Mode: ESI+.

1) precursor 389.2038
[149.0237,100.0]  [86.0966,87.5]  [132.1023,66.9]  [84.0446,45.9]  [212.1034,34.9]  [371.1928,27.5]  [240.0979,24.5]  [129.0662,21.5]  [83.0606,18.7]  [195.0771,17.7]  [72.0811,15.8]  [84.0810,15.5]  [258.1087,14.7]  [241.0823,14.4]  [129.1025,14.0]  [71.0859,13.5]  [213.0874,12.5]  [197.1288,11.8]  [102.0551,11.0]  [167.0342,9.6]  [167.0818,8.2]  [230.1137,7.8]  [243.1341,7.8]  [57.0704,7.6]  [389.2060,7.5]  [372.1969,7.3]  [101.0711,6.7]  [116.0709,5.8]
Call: C16H29N4O7+; most likely C16H28N4O7 as [M+H]+. No structure assigned. Confidence 1.00. RT = 0.9 min.
Chance of each structure for C16H28N4O7 [M+H]+: Glu-Gln-Leu, CC(C)CC(NC(=O)C(CCC(N)=O)NC(=O)C(N)CCC(=O)O)C(=O)O (18%); Gln-Glu-Leu, CC(C)CC(NC(=O)C(CCC(=O)O)NC(=O)C(N)CCC(N)=O)C(=O)O (6%); Glu-Gln-Ile, CCC(C)C(NC(=O)C(CCC(N)=O)NC(=O)C(N)CCC(=O)O)C(=O)O (4%); none of these (72%)
Annotated peaks: 57.0704 = C4H9+; 71.0859 = C5H11+; 72.0811 = C4H10N+; 83.0606 = C4H7N2+; 84.0446 = C4H6NO+; 84.0810 = C5H10N+; 86.0966 = C5H12N+; 101.0711 = C4H9N2O+; 102.0551 = C4H8NO2+; 116.0709 = C5H10NO2+; 129.0662 = C5H9N2O2+; 129.1025 = C6H13N2O+; 132.1023 = C6H14NO2+; 149.0237 = C8H5O3+; 167.0342 = C8H7O4+; 167.0818 = C8H11N2O2+; 195.0771 = C9H11N2O3+; 197.1288 = C10H17N2O2+; 212.1034 = C9H14N3O3+; 213.0874 = C9H13N2O4+; 230.1137 = C9H16N3O4+; 240.0979 = C10H14N3O4+; 241.0823 = C10H13N2O5+; 243.1341 = C11H19N2O4+; 258.1087 = C10H16N3O5+; 371.1928 = C16H27N4O6+; 389.2060 = precursor

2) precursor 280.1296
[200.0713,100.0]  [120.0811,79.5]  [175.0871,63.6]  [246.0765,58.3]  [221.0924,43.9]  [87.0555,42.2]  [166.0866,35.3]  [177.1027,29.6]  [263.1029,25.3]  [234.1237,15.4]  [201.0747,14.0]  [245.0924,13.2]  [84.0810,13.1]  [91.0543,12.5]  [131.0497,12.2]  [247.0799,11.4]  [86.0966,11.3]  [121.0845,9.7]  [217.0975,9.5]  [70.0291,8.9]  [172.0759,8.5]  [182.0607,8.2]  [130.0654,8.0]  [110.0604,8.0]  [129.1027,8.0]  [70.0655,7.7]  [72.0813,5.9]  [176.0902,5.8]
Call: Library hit: asparaginyl-phenylalanine; C13H17N3O4; [M+H]+; NC(=O)CC(N)C(=O)NC(Cc1ccccc1)C(=O)O. RT = 0.9 min.
Annotated peaks: 70.0291 = C3H4NO+; 70.0655 = C4H8N+; 72.0813 = C4H10N+; 84.0810 = C5H10N+; 86.0966 = C5H12N+; 87.0555 = C3H7N2O+; 91.0543 = C7H7+ benzyl/tropylium; 120.0811 = C8H10N+ phenylalanine immonium; 130.0654 = C9H8N+; 131.0497 = C9H7O+; 166.0866 = C9H12NO2+ (piece *NC(Cc1ccccc1)C(=O)O); 172.0759 = C11H10NO+; 175.0871 = C10H11N2O+; 177.1027 = C10H13N2O+; 182.0607 = C12H8NO+; 200.0713 = C12H10NO2+; 217.0975 = C12H13N2O2+; 221.0924 = C11H13N2O3+ (piece *C(N)C(=O)NC(Cc1ccccc1)C(=O)O); 234.1237 = C12H16N3O2+; 245.0924 = C13H13N2O3+; 263.1029 = C13H15N2O4+

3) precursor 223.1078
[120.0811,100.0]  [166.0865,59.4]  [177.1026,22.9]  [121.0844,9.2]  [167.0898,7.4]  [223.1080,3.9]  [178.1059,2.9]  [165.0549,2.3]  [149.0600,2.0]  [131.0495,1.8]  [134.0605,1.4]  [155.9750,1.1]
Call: [M+H]+, C11H14N2O3, NCC(=O)NC(Cc1ccccc1)C(=O)O, Glycyl-L-phenylalanine [level 2]. RT = 1.0 min.
Annotated peaks: 120.0811 = C8H10N+ phenylalanine immonium; 131.0495 = C9H7O+; 149.0600 = C9H9O2+ (piece *C(Cc1ccccc1)C(=O)O); 165.0549 = C9H9O3+; 166.0865 = C9H12NO2+ (piece *NC(Cc1ccccc1)C(=O)O); 177.1026 = C10H13N2O+; 223.1080 = precursor

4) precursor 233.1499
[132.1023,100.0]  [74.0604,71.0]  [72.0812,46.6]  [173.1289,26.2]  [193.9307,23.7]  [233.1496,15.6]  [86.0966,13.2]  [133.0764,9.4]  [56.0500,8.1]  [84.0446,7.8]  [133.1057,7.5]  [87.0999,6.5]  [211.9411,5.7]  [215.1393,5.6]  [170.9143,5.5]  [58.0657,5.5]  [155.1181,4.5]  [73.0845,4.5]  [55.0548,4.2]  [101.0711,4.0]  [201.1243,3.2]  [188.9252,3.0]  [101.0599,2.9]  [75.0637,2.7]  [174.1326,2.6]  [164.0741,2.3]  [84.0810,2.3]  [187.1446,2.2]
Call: C10H21N2O4+; most likely C10H20N2O4 as [M+H]+. No structure assigned. Confidence 0.98. RT = 1.0 min.
Chance of each structure for C10H20N2O4 [M+H]+: COC(=O)C(NC(=O)C(N)C(C)O)C(C)C (in silico) (23%); none of these (77%)
Annotated peaks: 55.0548 = C4H7+; 56.0500 = C3H6N+; 58.0657 = C3H8N+; 72.0812 = C4H10N+; 74.0604 = C3H8NO+; 84.0446 = C4H6NO+; 86.0966 = C5H12N+; 132.1023 = C6H14NO2+; 133.0764 = C8H9N2+; 155.1181 = C8H15N2O+; 173.1289 = C8H17N2O2+; 215.1393 = C10H19N2O3+; 233.1496 = precursor

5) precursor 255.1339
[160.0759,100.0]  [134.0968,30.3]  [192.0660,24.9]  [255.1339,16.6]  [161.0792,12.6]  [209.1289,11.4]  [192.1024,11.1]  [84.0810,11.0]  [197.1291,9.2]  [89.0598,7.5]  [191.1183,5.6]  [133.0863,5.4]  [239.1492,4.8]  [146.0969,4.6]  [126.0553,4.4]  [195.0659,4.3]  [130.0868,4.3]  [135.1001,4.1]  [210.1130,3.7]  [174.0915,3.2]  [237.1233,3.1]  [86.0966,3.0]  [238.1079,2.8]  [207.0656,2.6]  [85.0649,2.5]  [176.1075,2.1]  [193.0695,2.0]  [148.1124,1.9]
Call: Best ion formula, uncertain: C12H19N2O4+. Confidence 0.54. RT = 1.0 min.
Annotated peaks: 84.0810 = C5H10N+; 89.0598 = C4H9O2+; 126.0553 = C6H8NO2+; 130.0868 = C6H12NO2+; 133.0863 = C6H13O3+; 134.0968 = C9H12N+; 146.0969 = C10H12N+; 160.0759 = C10H10NO+; 191.1183 = C11H15N2O+; 192.0660 = C10H10NO3+; 192.1024 = C11H14NO2+; 195.0659 = C10H11O4+; 197.1291 = C10H17N2O2+; 209.1289 = C11H17N2O2+; 255.1339 = precursor

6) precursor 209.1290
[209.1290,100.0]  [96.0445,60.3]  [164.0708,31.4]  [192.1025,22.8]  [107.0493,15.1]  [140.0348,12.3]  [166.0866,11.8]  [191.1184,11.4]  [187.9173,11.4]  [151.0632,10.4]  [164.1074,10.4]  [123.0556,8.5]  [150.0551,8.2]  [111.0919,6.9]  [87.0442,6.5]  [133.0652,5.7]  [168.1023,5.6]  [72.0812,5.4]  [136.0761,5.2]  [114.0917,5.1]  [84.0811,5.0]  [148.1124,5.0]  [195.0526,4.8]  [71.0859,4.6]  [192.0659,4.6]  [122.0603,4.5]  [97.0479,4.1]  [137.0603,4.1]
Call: Best ion formula, uncertain: C11H17N2O2+. Confidence 0.69. RT = 1.0 min.
Annotated peaks: 71.0859 = C5H11+; 72.0812 = C4H10N+; 84.0811 = C5H10N+; 87.0442 = C4H7O2+; 96.0445 = C5H6NO+; 107.0493 = C7H7O+; 111.0919 = C6H11N2+; 114.0917 = C6H12NO+; 122.0603 = C7H8NO+; 123.0556 = C6H7N2O+; 133.0652 = C9H9O+; 136.0761 = C8H10NO+; 137.0603 = C8H9O2+; 148.1124 = C10H14N+; 150.0551 = C8H8NO2+; 151.0632 = C8H9NO2+•; 164.0708 = C9H10NO2+; 164.1074 = C10H14NO+; 166.0866 = C9H12NO2+; 168.1023 = C9H14NO2+; 191.1184 = C11H15N2O+; 192.1025 = C11H14NO2+; 209.1290 = precursor

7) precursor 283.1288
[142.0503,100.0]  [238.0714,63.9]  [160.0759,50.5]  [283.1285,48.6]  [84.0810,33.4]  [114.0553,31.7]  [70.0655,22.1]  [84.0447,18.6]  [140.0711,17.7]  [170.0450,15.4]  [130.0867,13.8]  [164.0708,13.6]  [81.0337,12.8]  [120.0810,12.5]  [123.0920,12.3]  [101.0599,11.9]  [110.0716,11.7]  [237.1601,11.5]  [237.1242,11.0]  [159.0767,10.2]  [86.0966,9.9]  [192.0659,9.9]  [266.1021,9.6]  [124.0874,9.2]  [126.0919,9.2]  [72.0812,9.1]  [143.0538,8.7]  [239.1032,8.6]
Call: Composition C13H19N2O5+; not identified further. Confidence 0.92. RT = 1.0 min.
Annotated peaks: 70.0655 = C4H8N+; 72.0812 = C4H10N+; 81.0337 = C5H5O+; 84.0447 = C4H6NO+; 84.0810 = C5H10N+; 86.0966 = C5H12N+; 101.0599 = C5H9O2+; 114.0553 = C5H8NO2+; 120.0810 = C8H10N+; 123.0920 = C7H11N2+; 126.0919 = C7H12NO+; 130.0867 = C6H12NO2+; 140.0711 = C7H10NO2+; 142.0503 = C6H8NO3+; 159.0767 = C6H11N2O3+; 160.0759 = C10H10NO+; 164.0708 = C9H10NO2+; 170.0450 = C7H8NO4+; 192.0659 = C10H10NO3+; 237.1242 = C12H17N2O3+; 238.0714 = C11H12NO5+; 239.1032 = C11H15N2O4+; 266.1021 = C13H16NO5+; 283.1285 = precursor

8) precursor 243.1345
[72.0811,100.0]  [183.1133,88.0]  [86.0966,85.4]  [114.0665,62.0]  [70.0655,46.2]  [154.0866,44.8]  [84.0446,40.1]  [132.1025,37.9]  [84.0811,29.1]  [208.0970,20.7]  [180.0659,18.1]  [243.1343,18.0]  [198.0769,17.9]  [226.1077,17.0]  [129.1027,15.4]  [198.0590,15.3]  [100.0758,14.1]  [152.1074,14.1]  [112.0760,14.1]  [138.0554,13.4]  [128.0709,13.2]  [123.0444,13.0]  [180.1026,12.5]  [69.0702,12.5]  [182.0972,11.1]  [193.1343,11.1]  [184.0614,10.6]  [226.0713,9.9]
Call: C11H19N2O4+; most likely C11H18N2O4 as [M+H]+. No structure assigned. Confidence 0.89. RT = 1.0 min.
Annotated peaks: 69.0702 = C5H9+; 70.0655 = C4H8N+; 72.0811 = C4H10N+; 84.0446 = C4H6NO+; 84.0811 = C5H10N+; 86.0966 = C5H12N+; 100.0758 = C5H10NO+; 112.0760 = C6H10NO+; 123.0444 = C7H7O2+; 128.0709 = C6H10NO2+; 129.1027 = C6H13N2O+; 132.1025 = C6H14NO2+; 138.0554 = C7H8NO2+; 152.1074 = C9H14NO+; 154.0866 = C8H12NO2+; 180.0659 = C9H10NO3+; 180.1026 = C10H14NO2+; 183.1133 = C9H15N2O2+; 184.0614 = C8H10NO4+; 198.0769 = C9H12NO4+; 208.0970 = C11H14NO3+; 226.1077 = C11H16NO4+; 243.1343 = precursor

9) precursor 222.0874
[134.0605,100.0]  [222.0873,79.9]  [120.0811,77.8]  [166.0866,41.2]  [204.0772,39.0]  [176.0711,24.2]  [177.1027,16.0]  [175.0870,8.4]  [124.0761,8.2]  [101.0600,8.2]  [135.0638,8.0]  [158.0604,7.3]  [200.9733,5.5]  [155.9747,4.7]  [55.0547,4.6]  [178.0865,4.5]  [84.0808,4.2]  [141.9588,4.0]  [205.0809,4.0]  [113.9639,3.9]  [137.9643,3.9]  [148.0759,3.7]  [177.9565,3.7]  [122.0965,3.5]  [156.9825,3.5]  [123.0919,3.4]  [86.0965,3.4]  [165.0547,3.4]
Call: Best ion formula, uncertain: C10H12N3O3+. Confidence 0.57. RT = 1.1 min.
Annotated peaks: 55.0547 = C4H7+; 101.0600 = C5H9O2+; 120.0811 = C8H10N+; 124.0761 = C7H10NO+; 134.0605 = C8H8NO+; 166.0866 = C9H12NO2+; 204.0772 = C10H10N3O2+; 222.0873 = precursor

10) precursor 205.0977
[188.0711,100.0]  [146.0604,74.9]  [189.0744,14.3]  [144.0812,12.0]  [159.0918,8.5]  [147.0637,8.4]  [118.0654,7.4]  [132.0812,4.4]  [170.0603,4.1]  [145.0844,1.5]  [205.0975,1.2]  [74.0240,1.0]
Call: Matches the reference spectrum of Tryptophan. Formula C11H12N2O2, ion [M+H]+, structure C(=O)(O)C(N)Cc1c[nH]c2ccccc12. The isomer O=C(O)CNCc1c[nH]c2ccccc12 fits about as well. RT = 1.1 min.
Annotated peaks: 74.0240 = C2H4NO2+; 118.0654 = C8H8N+; 132.0812 = C9H10N+; 144.0812 = C10H10N+; 146.0604 = C9H8NO+; 159.0918 = C10H11N2+; 170.0603 = C11H8NO+; 188.0711 = C11H10NO2+; 205.0975 = precursor

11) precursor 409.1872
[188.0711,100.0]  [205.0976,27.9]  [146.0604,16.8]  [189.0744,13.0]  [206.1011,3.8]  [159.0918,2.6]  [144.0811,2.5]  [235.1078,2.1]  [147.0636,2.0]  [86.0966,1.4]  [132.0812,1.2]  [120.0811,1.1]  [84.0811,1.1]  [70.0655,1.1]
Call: Composition C22H25N4O4+; not identified further. Confidence 0.99. RT = 1.1 min.
Chance of each structure for C11H12N2O2 [2M+H]+: Tryptophan, NC(Cc1c[nH]c2ccccc12)C(=O)O (30%); none of these (70%)
Annotated peaks: 146.0604 = C9H8NO+; 188.0711 = C11H10NO2+; 205.0976 = C11H13N2O2+

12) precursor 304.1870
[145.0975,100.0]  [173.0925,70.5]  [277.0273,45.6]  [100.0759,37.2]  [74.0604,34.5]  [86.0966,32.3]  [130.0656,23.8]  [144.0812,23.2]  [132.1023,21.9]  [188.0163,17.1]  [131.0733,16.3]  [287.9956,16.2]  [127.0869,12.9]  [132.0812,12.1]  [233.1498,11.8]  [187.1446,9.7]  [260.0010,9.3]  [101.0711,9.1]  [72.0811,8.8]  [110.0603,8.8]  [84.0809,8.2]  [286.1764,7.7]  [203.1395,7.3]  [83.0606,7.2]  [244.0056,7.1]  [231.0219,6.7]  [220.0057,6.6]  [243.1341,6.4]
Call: C13H26N3O5+; most likely C13H25N3O5 as [M+H]+. No structure assigned. Confidence 0.98. RT = 1.1 min.
Chance of each structure for C13H25N3O5 [M+H]+: Ala-Thr-Leu, CC(C)CC(NC(=O)C(NC(=O)C(C)N)C(C)O)C(=O)O (8%); Ala-Thr-Ile, CCC(C)C(NC(=O)C(NC(=O)C(C)N)C(C)O)C(=O)O (5%); none of these (87%)
Annotated peaks: 72.0811 = C4H10N+; 74.0604 = C3H8NO+; 83.0606 = C4H7N2+; 84.0809 = C5H10N+; 86.0966 = C5H12N+; 100.0759 = C5H10NO+; 101.0711 = C4H9N2O+; 110.0603 = C6H8NO+; 127.0869 = C6H11N2O+; 130.0656 = C9H8N+; 131.0733 = C9H9N+•; 132.0812 = C9H10N+; 132.1023 = C6H14NO2+; 144.0812 = C10H10N+; 145.0975 = C6H13N2O2+; 173.0925 = C7H13N2O3+; 187.1446 = C9H19N2O2+; 203.1395 = C9H19N2O3+; 233.1498 = C10H21N2O4+; 243.1341 = C11H19N2O4+; 286.1764 = C13H24N3O4+

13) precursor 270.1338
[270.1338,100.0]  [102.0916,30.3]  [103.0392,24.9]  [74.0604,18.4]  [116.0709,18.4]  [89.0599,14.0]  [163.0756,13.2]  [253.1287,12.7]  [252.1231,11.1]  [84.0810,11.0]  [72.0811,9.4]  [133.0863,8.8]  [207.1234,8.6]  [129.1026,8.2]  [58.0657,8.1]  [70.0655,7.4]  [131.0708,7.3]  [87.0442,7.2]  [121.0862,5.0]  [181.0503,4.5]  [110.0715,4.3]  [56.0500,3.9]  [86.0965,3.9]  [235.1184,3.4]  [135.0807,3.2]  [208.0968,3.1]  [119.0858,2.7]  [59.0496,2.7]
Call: C13H20NO5+; most likely C13H19NO5 as [M+H]+. No structure assigned. Confidence 0.79. RT = 1.1 min.
Annotated peaks: 56.0500 = C3H6N+; 58.0657 = C3H8N+; 59.0496 = C3H7O+; 70.0655 = C4H8N+; 72.0811 = C4H10N+; 74.0604 = C3H8NO+; 84.0810 = C5H10N+; 86.0965 = C5H12N+; 87.0442 = C4H7O2+; 89.0599 = C4H9O2+; 102.0916 = C5H12NO+; 103.0392 = C4H7O3+; 116.0709 = C5H10NO2+; 119.0858 = C9H11+; 121.0862 = C5H13O3+; 131.0708 = C6H11O3+; 133.0863 = C6H13O3+; 135.0807 = C9H11O+; 163.0756 = C10H11O2+; 181.0503 = C9H9O4+; 208.0968 = C11H14NO3+; 252.1231 = C13H18NO4+; 270.1338 = precursor

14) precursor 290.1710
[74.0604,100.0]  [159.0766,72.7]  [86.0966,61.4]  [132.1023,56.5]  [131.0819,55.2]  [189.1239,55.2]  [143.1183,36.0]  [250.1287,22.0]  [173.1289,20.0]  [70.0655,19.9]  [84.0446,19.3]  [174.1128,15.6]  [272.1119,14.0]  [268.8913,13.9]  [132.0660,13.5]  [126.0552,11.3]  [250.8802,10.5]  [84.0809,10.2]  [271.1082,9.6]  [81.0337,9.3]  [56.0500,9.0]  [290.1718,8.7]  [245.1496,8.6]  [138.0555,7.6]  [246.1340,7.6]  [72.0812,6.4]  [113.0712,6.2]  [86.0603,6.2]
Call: C12H24N3O5+; most likely C12H23N3O5 as [M+H]+. No structure assigned. Confidence 0.96. RT = 1.1 min.
Chance of each structure for C12H23N3O5 [M+H]+: Thr-Gly-Leu, CC(C)CC(NC(=O)CNC(=O)C(N)C(C)O)C(=O)O (29%); Thr-Gly-Ile, CCC(C)C(NC(=O)CNC(=O)C(N)C(C)O)C(=O)O (13%); none of these (58%)
Annotated peaks: 56.0500 = C3H6N+; 70.0655 = C4H8N+; 72.0812 = C4H10N+; 74.0604 = C3H8NO+; 81.0337 = C5H5O+; 84.0446 = C4H6NO+; 84.0809 = C5H10N+; 86.0603 = C4H8NO+; 86.0966 = C5H12N+; 113.0712 = C5H9N2O+; 126.0552 = C6H8NO2+; 131.0819 = C5H11N2O2+; 132.0660 = C5H10NO3+; 132.1023 = C6H14NO2+; 138.0555 = C7H8NO2+; 143.1183 = C7H15N2O+; 159.0766 = C6H11N2O3+; 173.1289 = C8H17N2O2+; 174.1128 = C8H16NO3+; 189.1239 = C8H17N2O3+; 245.1496 = C11H21N2O4+; 246.1340 = C11H20NO5+; 290.1718 = precursor

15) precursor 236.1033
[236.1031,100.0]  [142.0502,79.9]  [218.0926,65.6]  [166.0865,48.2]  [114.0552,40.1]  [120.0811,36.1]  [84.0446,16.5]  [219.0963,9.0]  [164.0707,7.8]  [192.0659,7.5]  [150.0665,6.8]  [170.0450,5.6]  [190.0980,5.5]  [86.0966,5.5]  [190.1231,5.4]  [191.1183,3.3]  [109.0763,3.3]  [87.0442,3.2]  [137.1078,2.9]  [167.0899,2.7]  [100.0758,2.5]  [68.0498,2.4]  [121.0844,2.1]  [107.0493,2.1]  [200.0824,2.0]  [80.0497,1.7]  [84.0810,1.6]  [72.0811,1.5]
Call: C11H14N3O3+; most likely C11H13N3O3 as [M+H]+. No structure assigned. Confidence 0.73. RT = 1.1 min.
Chance of each structure for C11H13N3O3 [M+H]+: 4-[(2-oxo-1,3-dihydrobenzimidazol-5-yl)amino]butanoic acid, O=C(O)CCCNc1ccc2[nH]c(=O)[nH]c2c1 (17%); none of these (83%)
Annotated peaks: 84.0446 = C4H6NO+; 109.0763 = C6H9N2+; 114.0552 = C5H8NO2+; 120.0811 = C8H10N+; 142.0502 = C6H8NO3+; 150.0665 = C7H8N3O+; 164.0707 = C9H10NO2+; 166.0865 = C9H12NO2+; 190.0980 = C10H12N3O+; 192.0659 = C10H10NO3+; 218.0926 = C11H12N3O2+; 236.1031 = precursor

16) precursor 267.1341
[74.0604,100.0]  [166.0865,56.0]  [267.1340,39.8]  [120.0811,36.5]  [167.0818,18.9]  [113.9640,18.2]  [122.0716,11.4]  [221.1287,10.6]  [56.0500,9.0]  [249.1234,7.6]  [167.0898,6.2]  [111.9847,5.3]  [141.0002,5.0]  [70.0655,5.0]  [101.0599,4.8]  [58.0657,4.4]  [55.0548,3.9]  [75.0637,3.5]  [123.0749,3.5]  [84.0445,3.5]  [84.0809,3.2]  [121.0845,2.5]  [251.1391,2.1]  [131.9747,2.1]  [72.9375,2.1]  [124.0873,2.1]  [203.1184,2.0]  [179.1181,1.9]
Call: Formula C13H18N2O4, ion [M+H]+. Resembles H-Thr-Phe-OH (CC(O)C(N)C(=O)NC(Cc1ccccc1)C(=O)O) but not peak for peak; possibly an isomer. RT = 1.1 min.
Annotated peaks: 56.0500 = C3H6N+; 58.0657 = C3H8N+; 70.0655 = C4H8N+; 74.0604 = C3H8NO+; 84.0445 = C4H6NO+; 84.0809 = C5H10N+; 120.0811 = C8H10N+; 166.0865 = C9H12NO2+; 203.1184 = C12H15N2O+; 221.1287 = C12H17N2O2+; 249.1234 = C13H17N2O3+; 267.1340 = precursor

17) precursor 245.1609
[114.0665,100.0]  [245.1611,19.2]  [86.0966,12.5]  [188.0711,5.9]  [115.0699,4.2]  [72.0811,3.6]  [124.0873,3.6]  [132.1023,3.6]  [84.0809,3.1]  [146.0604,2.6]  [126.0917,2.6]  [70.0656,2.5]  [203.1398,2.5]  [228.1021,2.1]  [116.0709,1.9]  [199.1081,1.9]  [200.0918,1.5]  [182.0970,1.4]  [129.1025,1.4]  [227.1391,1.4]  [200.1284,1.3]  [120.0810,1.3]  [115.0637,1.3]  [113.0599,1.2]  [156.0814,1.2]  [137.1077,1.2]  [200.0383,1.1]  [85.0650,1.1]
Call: C10H21N4O3+; most likely C10H20N4O3 as [M+H]+. No structure assigned. Confidence 0.95. RT = 1.1 min.
Chance of each structure for C10H20N4O3 [M+H]+: CCC(C)C(NC(=O)CN(C)C(=N)N)C(=O)O (10%); CC(C)CC(NC(=O)CN(C)C(=N)N)C(=O)O (10%); none of these (80%)
Annotated peaks: 86.0966 = C5H12N+; 114.0665 = C4H8N3O+; 245.1611 = precursor

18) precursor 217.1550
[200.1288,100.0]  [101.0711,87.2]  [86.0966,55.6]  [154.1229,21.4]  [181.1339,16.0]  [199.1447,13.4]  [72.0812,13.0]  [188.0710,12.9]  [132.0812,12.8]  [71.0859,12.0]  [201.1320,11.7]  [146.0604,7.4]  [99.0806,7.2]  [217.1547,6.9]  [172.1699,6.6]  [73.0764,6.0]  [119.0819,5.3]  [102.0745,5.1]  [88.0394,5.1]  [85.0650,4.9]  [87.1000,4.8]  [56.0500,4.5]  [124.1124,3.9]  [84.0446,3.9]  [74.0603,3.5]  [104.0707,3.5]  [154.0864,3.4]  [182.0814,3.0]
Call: C10H21N2O3+; most likely C10H20N2O3 as [M+H]+. No structure assigned. Confidence 0.99. RT = 1.1 min.
Chance of each structure for C10H20N2O3 [M+H]+: CCCCCC(=O)NC(CCN)C(=O)O (in silico) (21%); none of these (79%)
Annotated peaks: 56.0500 = C3H6N+; 71.0859 = C5H11+; 72.0812 = C4H10N+; 73.0764 = C3H9N2+; 85.0650 = C5H9O+; 86.0966 = C5H12N+; 88.0394 = C3H6NO2+; 99.0806 = C6H11O+; 101.0711 = C4H9N2O+; 119.0819 = C4H11N2O2+; 132.0812 = C9H10N+; 154.1229 = C9H16NO+; 181.1339 = C10H17N2O+; 199.1447 = C10H19N2O2+; 200.1288 = C10H18NO3+; 217.1547 = precursor

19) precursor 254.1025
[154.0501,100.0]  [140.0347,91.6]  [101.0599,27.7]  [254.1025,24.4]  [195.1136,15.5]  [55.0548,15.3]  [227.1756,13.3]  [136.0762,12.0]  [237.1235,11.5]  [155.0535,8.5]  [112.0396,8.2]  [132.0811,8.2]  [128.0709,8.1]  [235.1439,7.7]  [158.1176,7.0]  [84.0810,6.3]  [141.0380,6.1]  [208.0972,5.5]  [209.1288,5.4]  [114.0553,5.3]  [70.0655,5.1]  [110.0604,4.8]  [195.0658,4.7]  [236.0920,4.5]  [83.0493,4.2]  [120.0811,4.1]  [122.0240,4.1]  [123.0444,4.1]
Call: C12H16NO5+; most likely C12H15NO5 as [M+H]+. No structure assigned. Confidence 0.78. RT = 1.1 min.
Annotated peaks: 55.0548 = C4H7+; 70.0655 = C4H8N+; 83.0493 = C5H7O+; 84.0810 = C5H10N+; 101.0599 = C5H9O2+; 110.0604 = C6H8NO+; 112.0396 = C5H6NO2+; 114.0553 = C5H8NO2+; 120.0811 = C8H10N+; 122.0240 = C6H4NO2+; 123.0444 = C7H7O2+; 128.0709 = C6H10NO2+; 132.0811 = C9H10N+; 136.0762 = C8H10NO+; 140.0347 = C6H6NO3+; 154.0501 = C7H8NO3+; 195.0658 = C10H11O4+; 208.0972 = C11H14NO3+; 236.0920 = C12H14NO4+; 254.1025 = precursor

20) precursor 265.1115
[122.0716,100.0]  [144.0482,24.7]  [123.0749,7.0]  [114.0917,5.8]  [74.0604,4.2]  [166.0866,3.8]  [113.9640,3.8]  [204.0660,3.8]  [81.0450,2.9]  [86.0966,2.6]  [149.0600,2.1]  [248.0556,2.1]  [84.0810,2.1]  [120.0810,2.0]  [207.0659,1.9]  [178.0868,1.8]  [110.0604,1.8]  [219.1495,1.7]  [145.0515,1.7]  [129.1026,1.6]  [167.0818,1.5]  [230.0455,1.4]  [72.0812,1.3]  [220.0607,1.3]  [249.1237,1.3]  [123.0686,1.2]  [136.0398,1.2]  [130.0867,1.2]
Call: Composition C12H17N4OS+; not identified further. Confidence 1.00. RT = 1.1 min.
Annotated peaks: 74.0604 = C3H8NO+; 114.0917 = C6H12NO+; 122.0716 = C6H8N3+; 144.0482 = C6H10NOS+

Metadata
Organism: Homo sapiens
Acquired on: Q Exactive
Study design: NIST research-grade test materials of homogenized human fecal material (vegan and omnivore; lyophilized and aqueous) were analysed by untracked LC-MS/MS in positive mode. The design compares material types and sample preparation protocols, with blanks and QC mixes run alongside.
Material form: lyophilized
Treatment: omnivore diet
Method: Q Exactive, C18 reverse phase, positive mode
Material: feces
Extract: methanol-water (1:1)
Title: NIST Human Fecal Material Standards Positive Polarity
